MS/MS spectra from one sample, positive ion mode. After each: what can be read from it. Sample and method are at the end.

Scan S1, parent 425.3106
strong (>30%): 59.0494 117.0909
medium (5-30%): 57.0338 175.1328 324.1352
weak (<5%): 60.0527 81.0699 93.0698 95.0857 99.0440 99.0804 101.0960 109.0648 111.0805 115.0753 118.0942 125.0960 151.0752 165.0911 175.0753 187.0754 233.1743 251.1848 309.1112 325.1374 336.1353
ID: Fragment formulas: 117.0909 C6H13O2+, 59.0494 C3H7O+. [M+H]+ of PPG (7) (C21H44O8); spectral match. CC(O)COC(C)COC(C)COC(C)COC(C)COC(C)COC(C)CO. Class: Organic oxygen compounds > Organooxygen compounds. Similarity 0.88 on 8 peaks. Retention time: 4.5 min.

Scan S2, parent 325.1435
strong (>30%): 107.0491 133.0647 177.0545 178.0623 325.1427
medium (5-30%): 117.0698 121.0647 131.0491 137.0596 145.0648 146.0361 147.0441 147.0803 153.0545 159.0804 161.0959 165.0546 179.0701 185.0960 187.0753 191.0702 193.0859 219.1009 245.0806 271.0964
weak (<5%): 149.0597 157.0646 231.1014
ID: Fragment formulas: 177.0545 C10H9O3+, 153.0545 C8H9O3+, 133.0647 C9H9O+, 107.0491 C7H7O+. The ion is C20H21O4+. Retention time: 4.5 min.

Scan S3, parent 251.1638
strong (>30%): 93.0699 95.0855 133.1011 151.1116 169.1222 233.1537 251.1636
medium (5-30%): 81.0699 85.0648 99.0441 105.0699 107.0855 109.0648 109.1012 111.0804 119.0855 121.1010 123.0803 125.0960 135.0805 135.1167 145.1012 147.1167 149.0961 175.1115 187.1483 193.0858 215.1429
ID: The ion is C15H23O3+. Retention time: 4.5 min.

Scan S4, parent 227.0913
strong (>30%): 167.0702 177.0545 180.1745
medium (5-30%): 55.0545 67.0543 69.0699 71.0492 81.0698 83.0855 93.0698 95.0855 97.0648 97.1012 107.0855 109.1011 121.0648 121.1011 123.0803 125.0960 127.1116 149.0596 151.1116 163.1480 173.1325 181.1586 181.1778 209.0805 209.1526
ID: Peaks explained: 177.0545 C10H9O3+, 167.0702 C9H11O3+. Likely formula C11H14O5 ([M+H]+, ion C11H15O5+). Retention time: 4.5 min.

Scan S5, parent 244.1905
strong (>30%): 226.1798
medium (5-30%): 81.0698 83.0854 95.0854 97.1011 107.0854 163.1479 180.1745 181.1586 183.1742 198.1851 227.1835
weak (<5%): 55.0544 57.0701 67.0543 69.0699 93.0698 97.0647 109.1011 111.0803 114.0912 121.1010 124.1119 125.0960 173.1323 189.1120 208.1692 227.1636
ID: Likely formula C13H25NO3 ([M+H]+, ion C13H26NO3+). Likely class: Fatty Acyls. Retention time: 4.5 min.
Structure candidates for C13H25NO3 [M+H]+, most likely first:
  0.21 13-amino-13-oxotridecanoic acid, NC(=O)CCCCCCCCCCCC(=O)O (in silico)
  0.79 not listed

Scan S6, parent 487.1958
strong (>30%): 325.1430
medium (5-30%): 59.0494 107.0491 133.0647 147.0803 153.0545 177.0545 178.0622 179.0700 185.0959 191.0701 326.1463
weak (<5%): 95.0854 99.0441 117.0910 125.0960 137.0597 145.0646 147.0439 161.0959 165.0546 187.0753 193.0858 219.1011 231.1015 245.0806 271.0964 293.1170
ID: Precursor ion composition C26H31O9+; no structure assigned. Retention time: 4.5 min.

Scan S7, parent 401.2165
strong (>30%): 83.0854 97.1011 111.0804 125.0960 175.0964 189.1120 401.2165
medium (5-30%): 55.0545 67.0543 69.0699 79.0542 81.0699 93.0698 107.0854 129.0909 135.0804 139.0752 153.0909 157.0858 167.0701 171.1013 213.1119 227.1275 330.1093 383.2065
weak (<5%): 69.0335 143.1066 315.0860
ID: Assigned ions: 125.0960 C8H13O+, 97.1011 C7H13+, 83.0854 C6H11+. Tentative composition C20H33O8+. Retention time: 4.5 min.

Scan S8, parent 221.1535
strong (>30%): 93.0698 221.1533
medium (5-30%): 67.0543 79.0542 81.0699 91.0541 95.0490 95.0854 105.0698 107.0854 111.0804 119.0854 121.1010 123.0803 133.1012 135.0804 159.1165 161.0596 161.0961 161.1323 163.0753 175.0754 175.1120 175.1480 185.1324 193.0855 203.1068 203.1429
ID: Main product ions: 119.0854 C9H11+, 93.0698 C7H9+. The ion is C14H21O2+. Retention time: 4.5 min.

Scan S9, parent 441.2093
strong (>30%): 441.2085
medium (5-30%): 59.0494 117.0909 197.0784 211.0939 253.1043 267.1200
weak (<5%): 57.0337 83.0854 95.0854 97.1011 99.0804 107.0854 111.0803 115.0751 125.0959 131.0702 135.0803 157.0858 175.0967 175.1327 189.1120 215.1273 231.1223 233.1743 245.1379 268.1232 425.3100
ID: Likely formula C20H34O9 ([M+Na]+, ion C20H34NaO9+). Retention time: 4.5 min.

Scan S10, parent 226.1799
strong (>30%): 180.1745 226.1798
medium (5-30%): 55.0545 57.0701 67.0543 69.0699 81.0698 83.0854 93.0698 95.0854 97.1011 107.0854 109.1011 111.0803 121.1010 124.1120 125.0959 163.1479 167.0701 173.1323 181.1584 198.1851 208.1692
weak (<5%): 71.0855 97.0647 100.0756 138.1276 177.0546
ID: Peaks explained: 180.1745 C12H22N+, 163.1479 C12H19+, 81.0698 C6H9+. The ion is C13H24NO2+. Retention time: 4.5 min.

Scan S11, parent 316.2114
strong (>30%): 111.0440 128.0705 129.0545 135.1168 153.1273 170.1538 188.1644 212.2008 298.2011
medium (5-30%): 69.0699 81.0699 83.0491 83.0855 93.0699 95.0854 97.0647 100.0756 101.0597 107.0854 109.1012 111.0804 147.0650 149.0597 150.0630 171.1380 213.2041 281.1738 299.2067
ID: Assigned ions: 298.2011 C16H28NO4+, 170.1538 C10H20NO+. Likely formula C16H29NO5 ([M+H]+, ion C16H30NO5+). Retention time: 4.6 min.

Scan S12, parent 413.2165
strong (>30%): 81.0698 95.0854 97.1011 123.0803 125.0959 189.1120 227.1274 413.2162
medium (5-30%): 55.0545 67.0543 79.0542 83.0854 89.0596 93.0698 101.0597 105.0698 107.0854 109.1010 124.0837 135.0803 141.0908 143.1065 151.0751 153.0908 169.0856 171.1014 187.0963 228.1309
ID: The ion is C21H33O8+. Another ion of the same compound would help confirm this. Retention time: 4.6 min.

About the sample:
Acquired on: Q Exactive
Sample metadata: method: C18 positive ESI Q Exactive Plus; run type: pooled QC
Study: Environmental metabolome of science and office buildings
